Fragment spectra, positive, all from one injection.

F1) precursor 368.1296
106.0651 ... 34 (C7H8N+)
114.0367 ... 19 (C5H8NS+)
128.0537 ... 27 (C6H10NS+)
160.0431 ... 42 (C6H10NO2S+)
174.0594 ... 36 (C7H12NO2S+)
175.0854 ... 24
189.0715 ... 42
191.0859 ... 18
262.0881 ... 19
307.1109 ... 61 (C15H19N2O3S+ (CH3NO2 lost))
324.1392 ... 100 (C15H22N3O3S+ (CO2 lost))
325.1389 ... 28
366.1715 ... 33
368.1310 ... 23 (C16H22N3O5S+ (precursor))
Interpretation: C16H22N3O5S+; most likely C16H21N3O5S as [M+H]+. No structure assigned. Likely class: Carboxylic acids and derivatives. Estimated probability 0.91. Retention 114 s.
Ranked candidates for C16H21N3O5S [M+H]+: 51% CC1(C)SC(C(NC(=O)C(N)c2ccccc2)C(=O)O)NC1C(=O)O; 49% other

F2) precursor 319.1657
134.0603 ... 17 (C8H8NO+)
148.0755 ... 76 (C9H10NO+)
149.0807 ... 18
166.0865 ... 100 (C9H12NO2+)
176.0718 ... 15 (C10H10NO2+)
194.0834 ... 99
195.0865 ... 15
271.1461 ... 15 (C16H19N2O2+ (CH4O2 lost))
273.1608 ... 22 (C16H21N2O2+ (CH2O2 lost))
299.1405 ... 40
301.1567 ... 47 (C17H21N2O3+ (H2O lost))
302.1594 ... 17
317.1490 ... 29
319.1652 ... 92 (C17H23N2O4+ (precursor))
Interpretation: C17H23N2O4+; most likely C17H22N2O4 as [M+H]+. No structure assigned. Estimated probability 0.93. Retention 214 s.

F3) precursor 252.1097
87.9058 ... 6
99.0445 ... 6 (C5H7O2+)
126.0771 ... 7
136.0630 ... 100
137.0462 ... 20 (C5H5N4O+)
137.0716 ... 12 (C7H9N2O+)
163.0826 ... 7 (C4H11N4O3+ (C6H3N lost))
179.9811 ... 7
183.0880 ... 8 (C7H11N4O2+ (C3H3NO lost))
213.8726 ... 11
229.0187 ... 7
236.1134 ... 7
237.1058 ... 9
252.1117 ... 33 (C10H14N5O3+ (precursor))
Interpretation: C10H14N5O3+; most likely C10H13N5O3 as [M+H]+. No structure assigned. Estimated probability 0.90. Retention 40 s.
Ranked candidates for C10H13N5O3 [M+H]+: 25% cordycepin, Nc1ncnc2c1ncn2C1OC(CO)CC1O; 3% Oxetanocin A, Nc1ncnc2c1ncn2C1OC(CO)C1CO; 72% other

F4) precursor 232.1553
85.0287 ... 37 (C4H5O2+)
86.0969 ... 31 (C5H12N+)
116.0745 ... 7
118.0873 ... 5 (C5H12NO2+)
130.0853 ... 3
147.1150 ... 3
169.1330 ... 3
173.0811 ... 12 (C8H13O4+ (C3H9N lost))
209.1002 ... 5
213.0723 ... 4
214.1071 ... 3
214.1432 ... 3 (C11H20NO3+ (H2O lost))
219.0592 ... 4
232.1550 ... 100 (C11H22NO4+ (precursor))
Interpretation: Level 3: CAR 4:0 | C11H21NO4 | [M+H]+. Branching and the place of the chain on the backbone are not determined. Retention 101 s.

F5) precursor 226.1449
76.0389 ... 14 (C2H6NO2+)
81.0702 ... 4 (C6H9+)
109.1017 ... 46 (C8H13+)
123.1159 ... 9
151.1131 ... 10
158.0812 ... 5 (C7H12NO3+ (C5H8 lost))
167.0715 ... 61 (C9H11O3+ (C3H9N lost))
170.0839 ... 5
177.0551 ... 5
180.1383 ... 10 (C11H18NO+ (CH2O2 lost))
208.1339 ... 6 (C12H18NO2+ (H2O lost))
209.0815 ... 24
209.1305 ... 4
226.1445 ... 100 (C12H20NO3+ (precursor))
Interpretation: Ion formula C12H20NO3+; adduct and structure open. Likely class: Carboxylic acids and derivatives. Estimated probability 1.00. Retention 161 s.

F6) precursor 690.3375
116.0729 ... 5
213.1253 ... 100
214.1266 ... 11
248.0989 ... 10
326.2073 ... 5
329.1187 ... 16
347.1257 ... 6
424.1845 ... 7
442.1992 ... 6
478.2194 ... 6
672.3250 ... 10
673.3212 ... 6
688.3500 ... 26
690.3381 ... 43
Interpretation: No confident match or formula. Retention 148 s.

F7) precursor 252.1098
136.0621 ... 100 (C5H6N5+)
137.0479 ... 27 (C7H7NO2+•)
148.0636 ... 7
161.0718 ... 8 (C9H9N2O+ (CH5N3O2 lost))
178.0744 ... 18 (C9H10N2O2+•)
187.0749 ... 10
187.1546 ... 7
207.0712 ... 9
208.0824 ... 7 (C8H10N5O2+ (C2H4O lost))
208.9855 ... 7
214.0483 ... 9
225.0955 ... 10
231.0741 ... 8
252.1126 ... 14 (C10H14N5O3+ (precursor))
Interpretation: C10H14N5O3+; most likely C10H13N5O3 as [M+H]+. No structure assigned. Likely class: Imidazopyrimidines. Estimated probability 0.90. Retention 41 s.
Ranked candidates for C10H13N5O3 [M+H]+: 10% cordycepin, Nc1ncnc2c1ncn2C1OC(CO)CC1O; 5% Oxetanocin A, Nc1ncnc2c1ncn2C1OC(CO)C1CO; 4% Deoxyadenosine, Nc1ncnc2c1ncn2C1CC(O)C(CO)O1; 4% [(2R,6R)-6-(6-aminopurin-9-yl)-1,4-dioxan-2-yl]methanol, Nc1ncnc2c1ncn2C1COCC(CO)O1; 77% other

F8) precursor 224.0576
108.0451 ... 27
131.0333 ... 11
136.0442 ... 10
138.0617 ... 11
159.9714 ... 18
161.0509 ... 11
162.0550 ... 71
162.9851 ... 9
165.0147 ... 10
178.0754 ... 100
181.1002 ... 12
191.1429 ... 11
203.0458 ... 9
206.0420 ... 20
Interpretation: No confident match or formula. Retention 62 s.

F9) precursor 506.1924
119.0727 ... 10 (C8H9N+•)
134.0606 ... 5 (C8H8NO+)
136.0755 ... 16 (C8H10NO+)
254.1195 ... 13 (C16H16NO2+)
269.1297 ... 29 (C16H17N2O2+)
270.1268 ... 6 (C20H16N+)
298.1133 ... 6
315.1355 ... 91 (C17H19N2O4+)
316.1380 ... 14
461.1747 ... 12
478.1950 ... 21
479.1973 ... 6
489.1661 ... 10 (C27H25N2O7+ (NH3 lost))
506.1926 ... 100 (C27H28N3O7+ (precursor))
Interpretation: C27H28N3O7+; most likely C27H27N3O7 as [M+H]+. No structure assigned. Likely class: Carboxylic acids and derivatives. Estimated probability 0.97. Retention 141 s.
Ranked candidates for C27H27N3O7 [M+H]+: 14% NC1Cc2ccc(O)c(c2)Oc2ccc(cc2)CC(C(=O)O)NC(=O)C(Cc2ccc(O)cc2)NC1=O (in silico); 3% NC1Cc2ccc(cc2)Oc2cc(ccc2O)CC(C(=O)O)N=C(O)C(Cc2ccc(O)cc2)N=C1O (in silico); 83% other

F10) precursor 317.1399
107.0500 ... 14 (C7H7O+)
133.0647 ... 36 (C9H9O+)
134.0683 ... 5
145.0658 ... 20 (C10H9O+)
161.0601 ... 10 (C10H9O2+)
179.0713 ... 13 (C10H11O3+)
187.0750 ... 15 (C12H11O2+)
205.0874 ... 9 (C12H13O3+)
239.1109 ... 8
263.1058 ... 9 (C18H15O2+ (3 H2O lost))
281.1181 ... 100 (C18H17O3+ (2 H2O lost))
282.1230 ... 18
301.1097 ... 5
315.1957 ... 7
Interpretation: C18H21O5+; most likely C18H20O5 as [M+H]+. No structure assigned. Estimated probability 0.97. Retention 190 s.

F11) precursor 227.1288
85.0646 ... 37 (C5H9O+)
119.0874 ... 5
121.0667 ... 5
121.1026 ... 9
131.0868 ... 21 (C10H11+ (C2H8O4 lost))
145.1013 ... 12 (C11H13+ (CH6O4 lost))
149.0965 ... 36 (C10H13O+ (C2H6O3 lost))
163.1118 ... 13 (C11H15O+ (CH2O2 + H2O lost))
165.0908 ... 7 (C10H13O2+ (C2H6O2 lost))
167.1067 ... 19 (C10H15O2+ (C2H4O2 lost))
191.1082 ... 47 (C12H15O2+ (2 H2O lost))
209.1183 ... 83 (C12H17O3+ (H2O lost))
210.1227 ... 7
227.1279 ... 100 (C12H19O4+ (precursor))
Interpretation: Tentative: 12-hydroxyjasmonic acid (C12H18O4, [M+H]+), O=C(O)CC1CCC(=O)C1CC=CCCO, or a close isomer. Compound class: Lipids and lipid-like molecules > Fatty Acyls. Retention 149 s.

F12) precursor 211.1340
81.0707 ... 11 (C6H9+)
109.0658 ... 13 (C7H9O+)
111.0537 ... 8
133.0964 ... 22
147.1152 ... 21
151.1122 ... 29 (C10H15O+ (C2H4O2 lost))
157.0956 ... 17
165.1263 ... 11
175.1116 ... 36 (C12H15O+ (2 H2O lost))
193.0590 ... 10
193.0968 ... 9
193.1235 ... 100 (C12H17O2+ (H2O lost))
194.1275 ... 20
211.1345 ... 71 (C12H19O3+ (precursor))
Interpretation: Ion formula C12H19O3+; adduct and structure open. Estimated probability 0.99. Retention 158 s.

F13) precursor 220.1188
86.0969 ... 2 (C5H12N+)
90.0548 ... 22 (C3H8NO2+)
98.0279 ... 2
103.0750 ... 3 (C5H11O2+ from *C(O)C(C)(C)CO)
114.0653 ... 1
116.0346 ... 2 (C4H6NO3+ from *C(=O)NCCC(=O)O)
120.0806 ... 2 (C8H10N+)
124.0759 ... 4 (C7H10NO+ (C2H8O4 lost))
156.1029 ... 2 (C8H14NO2+ (CH2O2 + H2O lost))
160.0970 ... 2 (C7H14NO3+ from *CNC(=O)C(O)C(C)(C)CO)
184.0989 ... 8
202.1089 ... 20 (C9H16NO4+ (H2O lost))
203.1103 ... 1
220.1187 ... 100 (C9H18NO5+ (precursor))
Interpretation: Best structure, with high confidence: pantothenic acid, CC(C)(CO)C(O)C(=O)NCCC(=O)O (C9H17NO5, [M+H]+). Likely class: Organooxygen compounds. Estimated probability 0.90. Retention 98 s.
Ranked candidates for C9H17NO5 [M+H]+: 90% pantothenic acid, CC(C)(CO)C(O)C(=O)NCCC(=O)O; 10% other

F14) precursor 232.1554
85.0273 ... 26
86.0973 ... 14 (C5H12N+)
116.0659 ... 3
130.0820 ... 3
139.1249 ... 3
150.0770 ... 3 (C5H12NO4+ (C6H10 lost))
151.0804 ... 5
165.1414 ... 3
166.0878 ... 4
173.0811 ... 16 (C8H13O4+ (C3H9N lost))
213.1152 ... 5
214.1159 ... 7
218.1756 ... 3
232.1541 ... 100 (C11H22NO4+ (precursor))
Interpretation: Level 3: CAR 4:0 | C11H21NO4 | [M+H]+. The spectrum gives chain length, not branching or attachment site. Retention 100 s.

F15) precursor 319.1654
134.0607 ... 10 (C8H8NO+)
148.0767 ... 64 (C9H10NO+)
166.0874 ... 100 (C9H12NO2+)
176.0710 ... 10 (C10H10NO2+)
194.0823 ... 75 (C10H12NO3+)
271.1432 ... 16 (C16H19N2O2+ (CH4O2 lost))
273.1601 ... 21 (C16H21N2O2+ (CH2O2 lost))
289.1565 ... 11 (C16H21N2O3+ (CH2O lost))
291.1691 ... 11
299.1374 ... 28
300.1425 ... 13
301.1543 ... 38 (C17H21N2O3+ (H2O lost))
317.1509 ... 18
319.1652 ... 49 (C17H23N2O4+ (precursor))
Interpretation: C17H23N2O4+; most likely C17H22N2O4 as [M+H]+. No structure assigned. Estimated probability 0.93. Retention 212 s.

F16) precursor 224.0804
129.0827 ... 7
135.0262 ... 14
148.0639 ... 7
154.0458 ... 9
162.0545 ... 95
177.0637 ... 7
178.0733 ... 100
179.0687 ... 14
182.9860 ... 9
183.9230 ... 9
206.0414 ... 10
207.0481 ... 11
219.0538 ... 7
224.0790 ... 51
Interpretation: No annotation. Retention 61 s.

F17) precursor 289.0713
81.0701 ... 3
111.0438 ... 5 (C6H7O2+)
123.0442 ... 20 (C7H7O2+)
124.0500 ... 3
137.0593 ... 3 (C8H9O2+)
139.0405 ... 12
151.0388 ... 19 (C8H7O3+)
153.0171 ... 8
179.0339 ... 22 (C9H7O4+)
197.0601 ... 3 (C13H9O2+ (C2H4O4 lost))
243.0695 ... 4
271.0615 ... 9 (C15H11O5+ (H2O lost))
287.0601 ... 4
289.0718 ... 100 (C15H13O6+ (precursor))
Interpretation: C15H13O6+; most likely C15H12O6 as [M+H]+. No structure assigned. Estimated probability 0.95. Retention 212 s.

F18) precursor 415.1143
162.0560 ... 100 (C9H8NO2+)
163.0591 ... 11
190.0508 ... 21 (C10H8NO3+)
208.0615 ... 98 (C10H10NO4+)
209.0640 ... 10
Interpretation: Ion formula C20H19N2O8+; adduct and structure open. Estimated probability 0.98. Retention 123 s.

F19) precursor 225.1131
79.0557 ... 6
109.0644 ... 5 (C7H9O+)
109.1036 ... 14
119.0868 ... 5
133.1032 ... 7
137.0965 ... 44 (C9H13O+ (C3H4O3 lost))
143.0844 ... 5
147.0825 ... 17
161.0969 ... 100 (C11H13O+ (CH2O2 + H2O lost))
165.0910 ... 72 (C10H13O2+ (C2H4O2 lost))
179.1093 ... 11
189.0917 ... 21 (C12H13O2+ (2 H2O lost))
197.1186 ... 7 (C11H17O3+ (CO lost))
207.1017 ... 32 (C12H15O3+ (H2O lost))
Interpretation: Ion formula C12H17O4+; adduct and structure open. Estimated probability 1.00. Retention 189 s.

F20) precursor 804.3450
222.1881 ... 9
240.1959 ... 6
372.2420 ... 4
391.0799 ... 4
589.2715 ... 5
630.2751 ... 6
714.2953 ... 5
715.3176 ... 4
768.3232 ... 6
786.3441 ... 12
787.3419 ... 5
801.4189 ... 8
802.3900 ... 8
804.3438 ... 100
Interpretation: No confident match or formula. Retention 182 s.

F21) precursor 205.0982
118.0653 ... 5 (C8H8N+ (C3H5NO2 lost))
132.0825 ... 5
144.0816 ... 6 (C10H10N+ (CH3NO2 lost))
146.0605 ... 24 (C9H8NO+ (C2H5NO lost))
159.0938 ... 6
188.0713 ... 100 (C11H10NO2+ (NH3 lost))
189.0749 ... 9
205.0979 ... 24 (C11H13N2O2+ (precursor))
Interpretation: Level 2: Tryptophan | C11H12N2O2 | [M+H]+ | NC(Cc1c[nH]c2ccccc12)C(=O)O Alternative with the same formula: O=C(O)CNCc1c[nH]c2ccccc12. (Organoheterocyclic compounds / Indoles and derivatives). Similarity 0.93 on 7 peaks. Retention 104 s.

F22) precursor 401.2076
107.0489 ... 3 (C7H7O+)
116.0701 ... 1 (C5H10NO2+)
123.0449 ... 6 (C7H7O2+)
149.0609 ... 1 (C9H9O2+)
165.0561 ... 3
220.1339 ... 21 (C13H18NO2+)
221.1408 ... 3
236.1281 ... 22 (C13H18NO3+)
237.1607 ... 18 (C13H21N2O2+)
238.1626 ... 3
253.1559 ... 18 (C13H21N2O3+)
285.0771 ... 4 (C16H13O5+)
399.2483 ... 1
401.2076 ... 100 (C22H29N2O5+ (precursor))
Interpretation: C22H29N2O5+; most likely C22H28N2O5 as [M+H]+. No structure assigned. Likely class: Phenols. Estimated probability 0.97. Retention 174 s.
Ranked candidates for C22H28N2O5 [M+H]+: 22% O=C(CCc1ccc(O)cc1)NCCCCNC(=O)CCc1ccc(O)c(O)c1 (in silico); 78% other

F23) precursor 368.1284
106.0654 ... 14 (C7H8N+)
128.0545 ... 11
160.0419 ... 12
174.0594 ... 20 (C7H12NO2S+)
175.0877 ... 15 (C10H11N2O+)
209.0947 ... 14
279.1178 ... 11 (C14H19N2O2S+ (C2H3NO3 lost))
307.1118 ... 39 (C15H19N2O3S+ (CH3NO2 lost))
324.1372 ... 100 (C15H22N3O3S+ (CO2 lost))
325.1380 ... 26
326.1332 ... 10
366.1183 ... 8
366.1761 ... 16
368.1287 ... 20 (C16H22N3O5S+ (precursor))
Interpretation: C16H22N3O5S+; most likely C16H21N3O5S as [M+H]+. No structure assigned. Likely class: Carboxylic acids and derivatives. Estimated probability 0.94. Retention 115 s.
Ranked candidates for C16H21N3O5S [M+H]+: 51% CC1(C)SC(C(NC(=O)C(N)c2ccccc2)C(=O)O)NC1C(=O)O; 49% other

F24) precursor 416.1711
107.0503 ... 3
118.0865 ... 4 (C5H12NO2+)
179.0340 ... 4
193.0502 ... 14 (C10H9O4+)
299.0913 ... 100 (C17H15O5+)
300.0949 ... 15
416.1685 ... 3 (C22H26NO7+ (precursor))
Interpretation: Ion formula C22H26NO7+; adduct and structure open. Estimated probability 0.90. Retention 185 s.

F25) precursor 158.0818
85.9974 ... 6
97.0675 ... 4
100.0753 ... 11 (C5H10NO+ (C2H2O2 lost))
112.0769 ... 74 (C6H10NO+ (CH2O2 lost))
112.1105 ... 6
113.0830 ... 14
113.9602 ... 4
116.0700 ... 22 (C5H10NO2+ (C2H2O lost))
121.0785 ... 4
134.0608 ... 5
139.0755 ... 9
139.1055 ... 5
140.0724 ... 20
158.0818 ... 100 (C7H12NO3+ (precursor))
Interpretation: C7H12NO3+; most likely C7H11NO3 as [M+H]+. No structure assigned. Estimated probability 0.90. Retention 91 s.
Ranked candidates for C7H11NO3 [M+H]+: 25% N-acetylproline, CC(=O)N1CCCC1C(=O)O; 3% CC1OC(=O)C2C1CON2C; 72% other

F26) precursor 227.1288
85.0648 ... 41 (C5H9O+)
111.0446 ... 5 (C6H7O2+)
121.0660 ... 5
121.1013 ... 5
131.0862 ... 22 (C10H11+ (C2H8O4 lost))
145.1032 ... 9
149.0972 ... 30 (C10H13O+ (C2H6O3 lost))
163.1126 ... 12 (C11H15O+ (CH2O2 + H2O lost))
165.0920 ... 9 (C10H13O2+ (C2H6O2 lost))
167.1077 ... 22 (C10H15O2+ (C2H4O2 lost))
191.1079 ... 42 (C12H15O2+ (2 H2O lost))
209.1176 ... 92 (C12H17O3+ (H2O lost))
210.1209 ... 8
227.1282 ... 100 (C12H19O4+ (precursor))
Interpretation: Level 3: C12H18O4 | [M+H]+ | 12-hydroxyjasmonic acid or isomer | O=C(O)CC1CCC(=O)C1CC=CCCO. Belongs to Lipids and lipid-like molecules / Fatty Acyls. Retention 150 s.

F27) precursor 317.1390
107.0494 ... 13 (C7H7O+)
133.0652 ... 46 (C9H9O+)
134.0702 ... 10
145.0651 ... 11 (C10H9O+)
161.0591 ... 14 (C10H9O2+)
179.0692 ... 15
187.0761 ... 9 (C12H11O2+)
205.0870 ... 11 (C12H13O3+)
239.1076 ... 10 (C16H15O2+ (C2H6O3 lost))
263.1057 ... 9 (C18H15O2+ (3 H2O lost))
281.1187 ... 100 (C18H17O3+ (2 H2O lost))
282.1214 ... 27
283.1210 ... 6
315.2003 ... 5
Interpretation: C18H21O5+; most likely C18H20O5 as [M+H]+. No structure assigned. Estimated probability 0.97. Retention 190 s.

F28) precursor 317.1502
134.0625 ... 14
148.0766 ... 82 (C9H10NO+)
166.0870 ... 100 (C9H12NO2+)
167.0924 ... 9
176.0715 ... 11 (C10H10NO2+)
194.0828 ... 81 (C10H12NO3+)
257.1298 ... 10 (C15H17N2O2+ (C2H4O2 lost))
271.1443 ... 25 (C16H19N2O2+ (CH2O2 lost))
273.1585 ... 9
289.1563 ... 15 (C16H21N2O3+ (CO lost))
299.1397 ... 68 (C17H19N2O3+ (H2O lost))
300.1423 ... 19
301.1535 ... 21
317.1499 ... 61 (C17H21N2O4+ (precursor))
Interpretation: Ion formula C17H21N2O4+; adduct and structure open. Estimated probability 0.99. Retention 211 s.

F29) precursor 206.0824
115.0555 ... 2
118.0652 ... 21 (C8H8N+ from *c1c[nH]c2ccccc12)
130.0667 ... 24
131.0706 ... 5
132.0802 ... 5 (C9H10N+ from *Cc1c[nH]c2ccccc12)
142.0643 ... 3
144.0862 ... 3
146.0611 ... 13 (C9H8NO+ (C2H4O2 lost))
160.0766 ... 33 (C10H10NO+ (CH2O2 lost))
161.0762 ... 3
170.0595 ... 13 (C11H8NO+ (2 H2O lost))
188.0720 ... 29 (C11H10NO2+ (H2O lost))
193.0901 ... 2
206.0826 ... 100 (C11H12NO3+ (precursor))
Interpretation: [M+H]+, C11H11NO3, O=C(O)C(O)Cc1c[nH]c2ccccc12, Indolelactic acid [level 2] No standard was run, so an isomer is possible. Belongs to Indoles and derivatives. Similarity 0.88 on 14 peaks. Retention 164 s.

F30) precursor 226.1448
76.0388 ... 11 (C2H6NO2+)
109.1022 ... 40 (C8H13+)
123.0788 ... 4
123.1174 ... 17 (C9H15+)
133.1005 ... 4 (C10H13+ (C2H7NO3 lost))
151.1111 ... 10 (C10H15O+ (C2H5NO2 lost))
158.0814 ... 7 (C7H12NO3+ (C5H8 lost))
167.0713 ... 57 (C9H11O3+ (C3H9N lost))
168.0741 ... 4
170.0823 ... 6 (C8H12NO3+ (C4H8 lost))
180.1381 ... 11 (C11H18NO+ (CH2O2 lost))
208.1312 ... 5
209.0816 ... 13
226.1450 ... 100 (C12H20NO3+ (precursor))
Interpretation: Ion formula C12H20NO3+; adduct and structure open. Likely class: Carboxylic acids and derivatives. Estimated probability 1.00. Retention 162 s.

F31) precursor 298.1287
144.0797 ... 8
163.0906 ... 8
166.0726 ... 44
168.0824 ... 8
192.0298 ... 8
216.1046 ... 13
234.1136 ... 38 (C13H16NO3+ (CH2O2 + H2O lost))
262.1092 ... 23 (C14H16NO4+ (2 H2O lost))
263.1104 ... 15
280.1183 ... 100 (C14H18NO5+ (H2O lost))
281.1234 ... 27
296.1092 ... 18
296.1672 ... 15
298.1284 ... 32 (C14H20NO6+ (precursor))
Interpretation: Ion formula C14H20NO6+; adduct and structure open. Estimated probability 0.96. Retention 93 s.
Ranked candidates for C14H19NO6 [M+H]+: 9% COc1ccc(C=NC2C(O)OC(CO)C(O)C2O)cc1; 4% CC1=C(C(=O)O)C(CCCCC(=O)O)C(C(=O)O)=C(C)N1; 87% other

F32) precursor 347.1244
86.0965 ... 10 (C5H12N+)
211.0874 ... 15 (C13H11N2O+)
239.0788 ... 9 (C11H13NO5+•)
265.0960 ... 12 (C13H15NO5+•)
283.1087 ... 9 (C16H15N2O3+ (CH2O2 + H2O lost))
293.0930 ... 11 (C17H13N2O3+ (3 H2O lost))
301.1191 ... 15 (C16H17N2O4+ (CH2O2 lost))
311.1037 ... 12 (C17H15N2O4+ (2 H2O lost))
329.1124 ... 32 (C17H17N2O5+ (H2O lost))
331.1273 ... 13
345.1404 ... 13
345.1909 ... 9
345.2131 ... 11
347.1235 ... 100 (C17H19N2O6+ (precursor))
Interpretation: Ion formula C17H19N2O6+; adduct and structure open. Estimated probability 0.95. Retention 133 s.
Ranked candidates for C17H18N2O6 [M+H]+: 25% Nifedipine, COC(=O)C1=C(C)NC(C)=C(C(=O)OC)C1c1ccccc1[N+](=O)[O-]; 75% other

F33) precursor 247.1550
109.0651 ... 4
123.1175 ... 6 (C9H15+)
147.1162 ... 10 (C11H15+)
151.0605 ... 3
157.1045 ... 5
164.1196 ... 4
165.1286 ... 17 (C11H17O+ (CH6O4 lost))
175.1155 ... 10
193.1205 ... 9
211.1327 ... 12 (C12H19O3+ (2 H2O lost))
214.1135 ... 4
224.1715 ... 3
229.1447 ... 100 (C12H21O4+ (H2O lost))
230.1410 ... 5
Interpretation: C12H23O5+; most likely C12H22O5 as [M+H]+. No structure assigned. Estimated probability 0.95. Retention 199 s.
Ranked candidates for C12H22O5 [M+H]+: 30% 3-hydroxydodecanedioic acid, O=C(O)CCCCCCCCC(O)CC(=O)O; 5% 6-hydroxydodecanedioic acid, O=C(O)CCCCCC(O)CCCCC(=O)O; 5% 5-hydroxydodecanedioic acid, O=C(O)CCCCCCC(O)CCCC(=O)O; 5% 4-hydroxydodecanedioic acid, O=C(O)CCCCCCCC(O)CCC(=O)O (in silico); 55% other

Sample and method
Organism: Mus musculus
Acquired on: maXis
Preparation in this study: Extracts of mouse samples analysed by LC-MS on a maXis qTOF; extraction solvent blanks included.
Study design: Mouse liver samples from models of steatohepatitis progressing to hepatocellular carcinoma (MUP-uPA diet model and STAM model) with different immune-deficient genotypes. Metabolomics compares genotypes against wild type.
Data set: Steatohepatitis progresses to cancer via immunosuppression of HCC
Keywords: HCC, NAFLD, NASH
